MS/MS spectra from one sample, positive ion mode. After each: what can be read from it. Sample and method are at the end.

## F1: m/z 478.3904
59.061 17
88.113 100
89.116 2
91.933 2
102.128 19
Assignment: Composition C29H52NO4+; not identified further. RT = 286 s.
Fragment ions: m/z 88.113 C5H14N+; m/z 102.128 C6H16N+

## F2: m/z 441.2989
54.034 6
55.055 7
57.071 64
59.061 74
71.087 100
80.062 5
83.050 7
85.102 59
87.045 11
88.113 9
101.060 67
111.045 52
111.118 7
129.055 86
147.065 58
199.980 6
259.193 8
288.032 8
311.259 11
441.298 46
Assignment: Composition C26H42NaO4+; not identified further. Class: Benzene and substituted derivatives. Another ion of the same compound would help confirm this. RT = 485 s.
Fragment ions: m/z 55.055 C4H7+; m/z 57.071 C4H9+; m/z 71.087 C5H11+; m/z 83.050 C5H7O+; m/z 85.102 C6H13+; m/z 87.045 C4H7O2+; m/z 101.060 C5H9O2+; m/z 111.045 C6H7O2+; m/z 111.118 C8H15+; m/z 129.055 C6H9O3+; m/z 147.065 C6H11O4+; m/z 259.193 C14H27O4+; m/z 441.298 C26H42NaO4+ precursor

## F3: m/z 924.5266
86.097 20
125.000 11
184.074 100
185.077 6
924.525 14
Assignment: No annotation. RT = 748 s

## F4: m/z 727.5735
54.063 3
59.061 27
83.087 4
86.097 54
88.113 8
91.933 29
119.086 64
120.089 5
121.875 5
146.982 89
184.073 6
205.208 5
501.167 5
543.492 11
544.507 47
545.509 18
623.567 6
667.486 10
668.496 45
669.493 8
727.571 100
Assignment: Composition C39H81N2NaO6P+; not identified further. Class: Sphingolipids. Another ion of the same compound would help confirm this. RT = 755 s.
Fragment ions: m/z 59.061 C2H7N2+; m/z 83.087 C6H11+; m/z 86.097 C5H12N+; m/z 88.113 C5H14N+; m/z 119.086 C9H11+; m/z 669.493 C35H71N2NaO6P+; m/z 727.571 C39H81N2NaO6P+ precursor

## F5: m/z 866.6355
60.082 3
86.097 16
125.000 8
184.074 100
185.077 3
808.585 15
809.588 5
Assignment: No annotation. RT = 757 s

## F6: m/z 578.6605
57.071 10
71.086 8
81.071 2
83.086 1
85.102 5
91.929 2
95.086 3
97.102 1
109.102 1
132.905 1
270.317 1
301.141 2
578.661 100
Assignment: Composition C40H84N+; not identified further. Class: Organonitrogen compounds. RT = 882 s.
Fragment ions: m/z 57.071 C4H9+; m/z 71.086 C5H11+; m/z 83.086 C6H11+; m/z 85.102 C6H13+; m/z 97.102 C7H13+; m/z 270.317 C18H40N+; m/z 578.661 C40H84N+ precursor

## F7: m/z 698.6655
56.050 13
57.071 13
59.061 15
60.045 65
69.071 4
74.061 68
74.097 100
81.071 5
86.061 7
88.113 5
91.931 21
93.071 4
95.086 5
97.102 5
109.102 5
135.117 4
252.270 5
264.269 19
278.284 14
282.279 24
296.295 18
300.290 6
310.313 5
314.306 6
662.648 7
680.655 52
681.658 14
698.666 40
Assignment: C43H88NO5+; most likely C43H87NO5 as [M+H]+. No structure assigned. Class: Sphingolipids. RT = 890 s.
Fragment ions: m/z 56.050 C3H6N+; m/z 57.071 C4H9+; m/z 60.045 C2H6NO+; m/z 69.071 C5H9+; m/z 74.061 C3H8NO+; m/z 74.097 C4H12N+; m/z 81.071 C6H9+; m/z 86.061 C4H8NO+; m/z 88.113 C5H14N+; m/z 93.071 C7H9+; m/z 95.086 C7H11+; m/z 97.102 C7H13+; m/z 109.102 C8H13+; m/z 135.117 C10H15+; m/z 252.270 C17H34N+; m/z 264.269 C18H34N+; m/z 278.284 C19H36N+; m/z 282.279 C18H36NO+; m/z 296.295 C19H38NO+; m/z 300.290 C18H38NO2+; m/z 310.313 C20H40NO+; m/z 314.306 C19H40NO2+; m/z 662.648 C43H84NO3+; m/z 680.655 C43H86NO4+; m/z 698.666 C43H88NO5+ precursor

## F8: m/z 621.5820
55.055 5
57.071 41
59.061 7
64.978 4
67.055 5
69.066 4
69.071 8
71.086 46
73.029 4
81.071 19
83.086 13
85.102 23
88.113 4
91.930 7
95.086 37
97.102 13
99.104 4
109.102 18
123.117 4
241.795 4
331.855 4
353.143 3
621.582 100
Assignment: Ion formula probably C40H77O4+. RT = 905 s.
Fragment ions: m/z 55.055 C4H7+; m/z 57.071 C4H9+; m/z 67.055 C5H7+; m/z 69.071 C5H9+; m/z 71.086 C5H11+; m/z 73.029 C3H5O2+; m/z 81.071 C6H9+; m/z 83.086 C6H11+; m/z 85.102 C6H13+; m/z 95.086 C7H11+; m/z 97.102 C7H13+; m/z 109.102 C8H13+; m/z 123.117 C9H15+; m/z 621.582 C40H77O4+ precursor

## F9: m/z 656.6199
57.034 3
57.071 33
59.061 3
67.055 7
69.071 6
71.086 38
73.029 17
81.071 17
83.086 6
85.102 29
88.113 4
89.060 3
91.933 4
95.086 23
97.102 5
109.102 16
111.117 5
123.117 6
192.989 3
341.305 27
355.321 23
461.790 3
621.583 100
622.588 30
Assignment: [M+NH4]+ of DG 18:0_19:0, C40H78O5 (rule-based lipid annotation). The spectrum gives chain length, not branching or attachment site. RT = 906 s.
Fragment ions: m/z 57.071 C4H9+; m/z 67.055 C5H7+; m/z 69.071 C5H9+; m/z 71.086 C5H11+; m/z 73.029 C3H5O2+; m/z 81.071 C6H9+; m/z 83.086 C6H11+; m/z 85.102 C6H13+; m/z 88.113 C5H14N+; m/z 95.086 C7H11+; m/z 97.102 C7H13+; m/z 109.102 C8H13+; m/z 111.117 C8H15+; m/z 123.117 C9H15+; m/z 341.305 C21H41O3+; m/z 355.321 C22H43O3+; m/z 621.583 C40H77O4+

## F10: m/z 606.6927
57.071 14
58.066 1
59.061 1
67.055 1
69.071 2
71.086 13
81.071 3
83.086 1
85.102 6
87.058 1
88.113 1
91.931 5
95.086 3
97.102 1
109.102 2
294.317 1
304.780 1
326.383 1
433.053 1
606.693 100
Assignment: Composition C42H88N+; not identified further. RT = 912 s.
Fragment ions: m/z 57.071 C4H9+; m/z 58.066 C3H8N+; m/z 69.071 C5H9+; m/z 71.086 C5H11+; m/z 83.086 C6H11+; m/z 85.102 C6H13+; m/z 88.113 C5H14N+; m/z 97.102 C7H13+; m/z 606.693 C42H88N+ precursor

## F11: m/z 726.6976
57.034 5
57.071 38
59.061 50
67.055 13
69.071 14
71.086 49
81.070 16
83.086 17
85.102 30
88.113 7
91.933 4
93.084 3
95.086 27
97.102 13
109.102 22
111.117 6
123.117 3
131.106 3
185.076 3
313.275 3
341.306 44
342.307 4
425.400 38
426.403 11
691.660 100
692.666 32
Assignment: DG 18:0_24:0, C45H88O5, [M+NH4]+; diacylglycerol by its class-specific fragments. The spectrum gives chain length, not branching or attachment site. RT = 965 s.
Fragment ions: m/z 57.034 C3H5O+; m/z 57.071 C4H9+; m/z 67.055 C5H7+; m/z 69.071 C5H9+; m/z 71.086 C5H11+; m/z 81.070 C6H9+; m/z 83.086 C6H11+; m/z 85.102 C6H13+; m/z 88.113 C5H14N+; m/z 95.086 C7H11+; m/z 97.102 C7H13+; m/z 109.102 C8H13+; m/z 111.117 C8H15+; m/z 341.306 C21H41O3+; m/z 425.400 C27H53O3+; m/z 691.660 C45H87O4+

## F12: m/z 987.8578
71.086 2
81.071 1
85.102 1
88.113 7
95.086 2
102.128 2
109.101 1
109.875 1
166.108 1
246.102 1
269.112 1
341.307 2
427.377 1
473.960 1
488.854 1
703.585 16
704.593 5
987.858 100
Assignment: C60H116NaO8+; most likely C30H58O4 as [2M+Na]+. No structure assigned. Class: Fatty Acyls. Another ion of the same compound would help confirm this. RT = 1019 s.
Fragment ions: m/z 71.086 C5H11+; m/z 81.071 C6H9+; m/z 85.102 C6H13+; m/z 95.086 C7H11+; m/z 109.101 C8H13+; m/z 341.307 C21H41O3+; m/z 427.377 C26H51O4+; m/z 703.585 C42H80NaO6+; m/z 987.858 C60H116NaO8+ precursor

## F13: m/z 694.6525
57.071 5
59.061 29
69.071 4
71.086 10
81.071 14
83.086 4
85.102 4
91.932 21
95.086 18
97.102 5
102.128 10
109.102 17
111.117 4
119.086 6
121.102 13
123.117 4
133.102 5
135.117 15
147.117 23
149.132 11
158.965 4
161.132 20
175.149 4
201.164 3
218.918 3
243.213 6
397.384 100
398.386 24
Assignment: Composition C47H84NO2+; not identified further. Class: Steroids and steroid derivatives. RT = 1034 s.
Fragment ions: m/z 57.071 C4H9+; m/z 69.071 C5H9+; m/z 71.086 C5H11+; m/z 81.071 C6H9+; m/z 83.086 C6H11+; m/z 85.102 C6H13+; m/z 95.086 C7H11+; m/z 97.102 C7H13+; m/z 109.102 C8H13+; m/z 119.086 C9H11+; m/z 121.102 C9H13+; m/z 133.102 C10H13+; m/z 135.117 C10H15+; m/z 147.117 C11H15+; m/z 149.132 C11H17+; m/z 161.132 C12H17+; m/z 243.213 C18H27+; m/z 397.384 C29H49+

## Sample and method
Sample origin: Homo sapiens
Mass spectrometer: Q-Exactive
Preparation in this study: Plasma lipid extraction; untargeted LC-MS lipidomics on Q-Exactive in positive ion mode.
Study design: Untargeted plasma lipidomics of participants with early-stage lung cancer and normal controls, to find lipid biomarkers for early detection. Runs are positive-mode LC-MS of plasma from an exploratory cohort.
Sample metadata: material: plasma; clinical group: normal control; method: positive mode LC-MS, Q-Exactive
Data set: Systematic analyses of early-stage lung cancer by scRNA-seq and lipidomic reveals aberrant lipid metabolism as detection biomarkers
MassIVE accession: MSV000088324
